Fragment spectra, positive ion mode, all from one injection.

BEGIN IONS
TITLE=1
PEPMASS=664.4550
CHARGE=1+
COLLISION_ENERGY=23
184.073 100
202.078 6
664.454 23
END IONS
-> Ion formula C34H67NO9P+; adduct and structure open. RT = 5.5 min.
Assigned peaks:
  664.454 precursor
  184.073 C5H15NO4P+

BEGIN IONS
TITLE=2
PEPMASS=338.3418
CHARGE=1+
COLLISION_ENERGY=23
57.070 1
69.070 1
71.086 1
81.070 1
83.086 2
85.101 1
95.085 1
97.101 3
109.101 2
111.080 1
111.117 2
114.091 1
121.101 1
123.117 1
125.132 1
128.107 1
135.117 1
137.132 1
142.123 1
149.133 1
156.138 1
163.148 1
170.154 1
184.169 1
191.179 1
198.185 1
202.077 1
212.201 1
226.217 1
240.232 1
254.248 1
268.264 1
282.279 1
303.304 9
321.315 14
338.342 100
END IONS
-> Likely formula C22H43NO ([M+H]+, ion C22H44NO+). RT = 5.9 min.
Assigned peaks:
  338.342 precursor
  321.315 C22H41O+ loss of NH3
  303.304 C22H39+ loss of H2O + NH3
  282.279 C18H36NO+ loss of C4H8
  268.264 C17H34NO+ loss of C5H10
  254.248 C16H32NO+ loss of C6H12
  240.232 C15H30NO+ loss of C7H14
  226.217 C14H28NO+ loss of C8H16
  212.201 C13H26NO+ loss of C9H18
  198.185 C12H24NO+ loss of C10H20
  184.169 C11H22NO+ loss of C11H22
  170.154 C10H20NO+ loss of C12H24
  163.148 C12H19+ loss of C10H25NO
  156.138 C9H18NO+ loss of C13H26
  149.133 C11H17+ loss of C11H27NO
  142.123 C8H16NO+ loss of C14H28
  137.132 C10H17+
  135.117 C10H15+
  128.107 C7H14NO+
  125.132 C9H17+
  123.117 C9H15+
  121.101 C9H13+
  114.091 C6H12NO+
  111.117 C8H15+
  109.101 C8H13+
  97.101 C7H13+
  95.085 C7H11+
  85.101 C6H13+
  83.086 C6H11+
  81.070 C6H9+
  71.086 C5H11+
  69.070 C5H9+
  57.070 C4H9+

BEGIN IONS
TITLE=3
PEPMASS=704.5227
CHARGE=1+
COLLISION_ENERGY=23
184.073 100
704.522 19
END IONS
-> Likely formula C38H74NO8P ([M+H]+, ion C38H75NO8P+). Class: Glycerophospholipids. RT = 6.5 min.
Assigned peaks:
  704.522 precursor
  184.073 C5H15NO4P+

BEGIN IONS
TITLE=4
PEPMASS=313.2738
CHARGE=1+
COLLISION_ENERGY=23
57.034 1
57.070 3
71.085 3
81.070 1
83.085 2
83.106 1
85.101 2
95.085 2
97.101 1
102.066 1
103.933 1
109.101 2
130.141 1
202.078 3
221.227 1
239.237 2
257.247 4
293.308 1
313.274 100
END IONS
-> Ion formula C19H37O3+; adduct and structure open. Class: Glycerolipids. May be an in-source fragment. RT = 5.3 min.
Assigned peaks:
  313.274 precursor
  257.247 C16H33O2+ loss of C3H4O
  239.237 C16H31O+ loss of C3H6O2
  221.227 C16H29+ loss of C3H8O3
  109.101 C8H13+
  97.101 C7H13+
  95.085 C7H11+
  85.101 C6H13+
  83.085 C6H11+
  81.070 C6H9+
  71.085 C5H11+
  57.070 C4H9+
  57.034 C3H5O+

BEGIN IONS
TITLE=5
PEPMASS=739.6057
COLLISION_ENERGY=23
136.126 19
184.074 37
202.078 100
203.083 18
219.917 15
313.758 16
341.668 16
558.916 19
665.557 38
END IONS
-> Unknown. RT = 5.6 min

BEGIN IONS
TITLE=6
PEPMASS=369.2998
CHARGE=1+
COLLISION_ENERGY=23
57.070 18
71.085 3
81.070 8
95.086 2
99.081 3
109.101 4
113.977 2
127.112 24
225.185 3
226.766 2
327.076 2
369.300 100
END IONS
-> Ion formula C22H41O4+; adduct and structure open. RT = 5.8 min.
Assigned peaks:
  369.300 precursor
  225.185 C14H25O2+ loss of C8H16O2
  127.112 C8H15O+
  109.101 C8H13+
  99.081 C6H11O+
  95.086 C7H11+
  81.070 C6H9+
  71.085 C5H11+
  57.070 C4H9+

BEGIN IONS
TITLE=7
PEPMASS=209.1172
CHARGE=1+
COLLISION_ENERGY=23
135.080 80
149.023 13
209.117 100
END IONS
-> Ion formula C12H17O3+; adduct and structure open. RT = 5.8 min.
Assigned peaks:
  209.117 precursor
  135.080 C9H11O+ loss of C3H6O2

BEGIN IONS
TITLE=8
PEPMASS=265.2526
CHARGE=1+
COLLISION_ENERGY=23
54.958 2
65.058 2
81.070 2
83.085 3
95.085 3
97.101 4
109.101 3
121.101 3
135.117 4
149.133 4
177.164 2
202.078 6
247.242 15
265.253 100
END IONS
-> Likely formula C18H32O ([M+H]+, ion C18H33O+). RT = 5.4 min.
Assigned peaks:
  265.253 precursor
  247.242 C18H31+ loss of H2O
  177.164 C13H21+ loss of C5H12O
  149.133 C11H17+ loss of C7H16O
  135.117 C10H15+ loss of C8H18O
  121.101 C9H13+ loss of C9H20O
  109.101 C8H13+ loss of C10H20O
  97.101 C7H13+ loss of C11H20O
  95.085 C7H11+ loss of C11H22O
  83.085 C6H11+ loss of C12H22O
  81.070 C6H9+ loss of C12H24O

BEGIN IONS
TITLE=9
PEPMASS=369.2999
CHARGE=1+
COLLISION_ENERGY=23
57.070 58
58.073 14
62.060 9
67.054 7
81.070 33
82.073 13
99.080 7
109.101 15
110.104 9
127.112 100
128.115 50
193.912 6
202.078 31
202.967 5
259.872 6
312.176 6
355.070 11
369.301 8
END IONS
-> Ion formula C22H41O4+; adduct and structure open. Class: Fatty Acyls. May be an in-source fragment. RT = 6.1 min.
Assigned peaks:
  369.301 precursor
  127.112 C8H15O+
  109.101 C8H13+
  99.080 C6H11O+
  81.070 C6H9+
  67.054 C5H7+
  57.070 C4H9+

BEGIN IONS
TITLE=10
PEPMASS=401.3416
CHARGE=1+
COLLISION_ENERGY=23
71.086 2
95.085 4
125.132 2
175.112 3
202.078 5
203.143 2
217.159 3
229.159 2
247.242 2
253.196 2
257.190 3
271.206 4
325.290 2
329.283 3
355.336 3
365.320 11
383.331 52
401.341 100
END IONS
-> Ion formula C27H45O2+; adduct and structure open. Class: Steroids and steroid derivatives. RT = 5.9 min.
Assigned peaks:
  401.341 precursor
  383.331 C27H43O+ loss of H2O
  365.320 C27H41+ loss of 2 H2O
  355.336 C26H43+ loss of CH2O2
  329.283 C23H37O+ loss of C4H8O
  271.206 C19H27O+ loss of C8H18O
  257.190 C18H25O+ loss of C9H20O
  229.159 C16H21O+ loss of C11H24O
  217.159 C15H21O+ loss of C12H24O
  175.112 C12H15O+
  95.085 C7H11+

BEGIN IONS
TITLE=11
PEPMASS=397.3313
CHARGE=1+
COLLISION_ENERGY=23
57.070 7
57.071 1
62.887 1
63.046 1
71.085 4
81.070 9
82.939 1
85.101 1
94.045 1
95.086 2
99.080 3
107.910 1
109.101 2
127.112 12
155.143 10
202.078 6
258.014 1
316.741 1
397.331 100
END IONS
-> Ion formula C24H45O4+; adduct and structure open. RT = 6.4 min.
Assigned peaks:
  397.331 precursor
  155.143 C10H19O+
  127.112 C8H15O+
  109.101 C8H13+
  99.080 C6H11O+
  95.086 C7H11+
  85.101 C6H13+
  81.070 C6H9+
  71.085 C5H11+
  57.070 C4H9+

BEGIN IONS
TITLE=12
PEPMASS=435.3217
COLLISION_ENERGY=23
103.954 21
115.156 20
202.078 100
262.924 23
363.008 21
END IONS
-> No annotation. RT = 5.9 min

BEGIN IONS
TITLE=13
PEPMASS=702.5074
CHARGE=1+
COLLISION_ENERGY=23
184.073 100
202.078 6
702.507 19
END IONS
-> Level 3: PC 30:2 | C38H72NO8P | [M+H]+. Sum composition; the individual chains are not resolved. RT = 6.3 min.
Assigned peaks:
  702.507 precursor
  184.073 C5H15NO4P+

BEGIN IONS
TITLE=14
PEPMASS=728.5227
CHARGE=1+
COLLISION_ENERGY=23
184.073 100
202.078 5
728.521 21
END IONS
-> phosphatidylcholine; PC 32:3; C40H74NO8P; [M+H]+. Only the total of carbons and double bonds is known. RT = 6.5 min.
Assigned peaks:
  728.521 precursor
  184.073 C5H15NO4P+

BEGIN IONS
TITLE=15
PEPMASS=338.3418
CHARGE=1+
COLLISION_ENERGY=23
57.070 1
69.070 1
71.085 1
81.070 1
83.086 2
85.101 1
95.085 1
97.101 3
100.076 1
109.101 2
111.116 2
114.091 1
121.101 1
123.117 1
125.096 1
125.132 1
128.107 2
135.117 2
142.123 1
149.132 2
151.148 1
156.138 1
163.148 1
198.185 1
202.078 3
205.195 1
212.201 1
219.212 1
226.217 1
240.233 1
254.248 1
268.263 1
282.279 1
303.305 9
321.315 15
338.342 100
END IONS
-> Likely formula C22H43NO ([M+H]+, ion C22H44NO+). Class: Fatty Acyls. RT = 6.2 min.
Assigned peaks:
  338.342 precursor
  321.315 C22H41O+ loss of NH3
  303.305 C22H39+ loss of H2O + NH3
  282.279 C18H36NO+ loss of C4H8
  268.263 C17H34NO+ loss of C5H10
  254.248 C16H32NO+ loss of C6H12
  240.233 C15H30NO+ loss of C7H14
  226.217 C14H28NO+ loss of C8H16
  212.201 C13H26NO+ loss of C9H18
  198.185 C12H24NO+ loss of C10H20
  163.148 C12H19+ loss of C10H25NO
  156.138 C9H18NO+ loss of C13H26
  151.148 C11H19+ loss of C11H25NO
  149.132 C11H17+ loss of C11H27NO
  142.123 C8H16NO+ loss of C14H28
  135.117 C10H15+
  128.107 C7H14NO+
  125.132 C9H17+
  125.096 C8H13O+
  123.117 C9H15+
  121.101 C9H13+
  114.091 C6H12NO+
  111.116 C8H15+
  109.101 C8H13+
  100.076 C5H10NO+
  97.101 C7H13+
  95.085 C7H11+
  85.101 C6H13+
  83.086 C6H11+
  81.070 C6H9+
  71.085 C5H11+
  69.070 C5H9+
  57.070 C4H9+

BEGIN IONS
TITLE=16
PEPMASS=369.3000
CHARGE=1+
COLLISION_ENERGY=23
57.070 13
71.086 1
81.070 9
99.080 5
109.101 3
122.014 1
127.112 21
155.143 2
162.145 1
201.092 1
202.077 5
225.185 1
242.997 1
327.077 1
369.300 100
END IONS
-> Ion formula C22H41O4+; adduct and structure open. RT = 6.5 min.
Assigned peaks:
  369.300 precursor
  225.185 C14H25O2+ loss of C8H16O2
  155.143 C10H19O+
  127.112 C8H15O+
  109.101 C8H13+
  99.080 C6H11O+
  81.070 C6H9+
  71.086 C5H11+
  57.070 C4H9+

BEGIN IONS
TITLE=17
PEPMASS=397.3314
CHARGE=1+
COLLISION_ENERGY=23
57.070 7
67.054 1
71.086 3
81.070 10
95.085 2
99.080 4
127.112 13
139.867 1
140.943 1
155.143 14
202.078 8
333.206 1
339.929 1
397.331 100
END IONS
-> Tentative composition C24H45O4+. RT = 6.0 min.
Assigned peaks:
  397.331 precursor
  155.143 C10H19O+
  127.112 C8H15O+
  99.080 C6H11O+
  95.085 C7H11+
  81.070 C6H9+
  71.086 C5H11+
  67.054 C5H7+
  57.070 C4H9+

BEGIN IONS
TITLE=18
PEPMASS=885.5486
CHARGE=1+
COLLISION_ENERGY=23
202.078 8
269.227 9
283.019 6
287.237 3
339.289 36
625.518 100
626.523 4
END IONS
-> Likely formula C47H81O13P ([M+H]+, ion C47H82O13P+). RT = 6.5 min.
Assigned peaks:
  625.518 C41H69O4+
  339.289 C21H39O3+
  269.227 C20H29+

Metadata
Source: Homo sapiens
Mass spectrometer: Thermo Orbitrap Exploris 240
Study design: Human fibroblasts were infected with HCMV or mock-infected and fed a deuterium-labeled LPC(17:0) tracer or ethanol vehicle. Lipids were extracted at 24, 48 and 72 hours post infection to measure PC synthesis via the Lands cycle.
Strain: HFF-hTERT fibroblasts
Treatment: HCMV infection (TB40/E-GFP)
Time: 24 hours post infection
Material: cultured fibroblast cells
Study: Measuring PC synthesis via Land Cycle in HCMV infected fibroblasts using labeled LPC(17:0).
